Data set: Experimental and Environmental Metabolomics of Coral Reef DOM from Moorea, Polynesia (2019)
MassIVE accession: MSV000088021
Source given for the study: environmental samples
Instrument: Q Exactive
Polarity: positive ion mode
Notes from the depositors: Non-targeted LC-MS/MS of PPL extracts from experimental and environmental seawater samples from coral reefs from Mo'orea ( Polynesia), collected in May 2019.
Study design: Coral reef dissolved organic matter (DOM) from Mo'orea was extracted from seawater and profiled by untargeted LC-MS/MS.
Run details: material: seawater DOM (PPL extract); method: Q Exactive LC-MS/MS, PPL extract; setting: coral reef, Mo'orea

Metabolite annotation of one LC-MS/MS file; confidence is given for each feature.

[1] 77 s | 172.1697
83.0857|7 [C6H11+]
90.0914|46 [C4H12NO+]
114.0914|3 [C6H12NO+]
154.1227|1
172.1696|100 [precursor]
Which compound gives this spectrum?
C10H22NO+; most likely C10H21NO as [M+H]+. No structure assigned. Confidence 0.98.

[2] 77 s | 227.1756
81.0702|7 [C6H9+]
93.0700|8 [C7H9+]
95.0857|8 [C7H11+]
100.1122|100 [C6H14N+]
109.0649|10 [C7H9O+]
119.0857|10 [C9H11+]
123.0805|25
137.0600|12
137.0962|8 [C9H13O+]
147.0804|8
165.0548|14
165.0911|24
209.1653|33 [C12H21N2O+]
227.1754|57 [precursor]
Annotation?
Tentative composition C12H23N2O2+. Confidence 0.87.

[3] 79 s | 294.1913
81.0700|5 [C6H9+]
84.0811|9 [C5H10N+]
96.0807|5 [C6H10N+]
98.0965|21 [C6H12N+]
114.0916|6 [C6H12NO+]
116.1071|8 [C6H14NO+]
138.1278|4
156.1385|49 [C9H18NO+]
174.1490|100 [C9H20NO2+]
231.9974|4
276.1260|4
276.1815|17 [C13H26NO5+]
277.1174|5
294.1923|61 [precursor]
Identity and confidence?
Composition C13H28NO6+; not identified further. Confidence 0.93.

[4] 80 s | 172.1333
83.0857|14 [C6H11+]
90.0914|100 [C4H12NO+]
114.0913|3
172.1337|50 [precursor]
What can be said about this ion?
Composition C9H18NO2+; not identified further. Confidence 1.00.

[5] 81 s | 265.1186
93.0703|3 [C7H9+]
95.0496|3 [C6H7O+]
99.0440|4 [C5H7O2+]
107.0856|6 [C8H11+]
144.0663|3 [C6H10NO3+]
145.0692|5
201.1284|3
205.0994|3
219.1140|6 [C12H15N2O2+]
229.1238|3
247.1085|36 [C13H15N2O3+]
247.1352|4
248.0938|4
265.1201|100 [precursor]
What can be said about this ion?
Composition C13H17N2O4+; not identified further. Confidence 0.99.
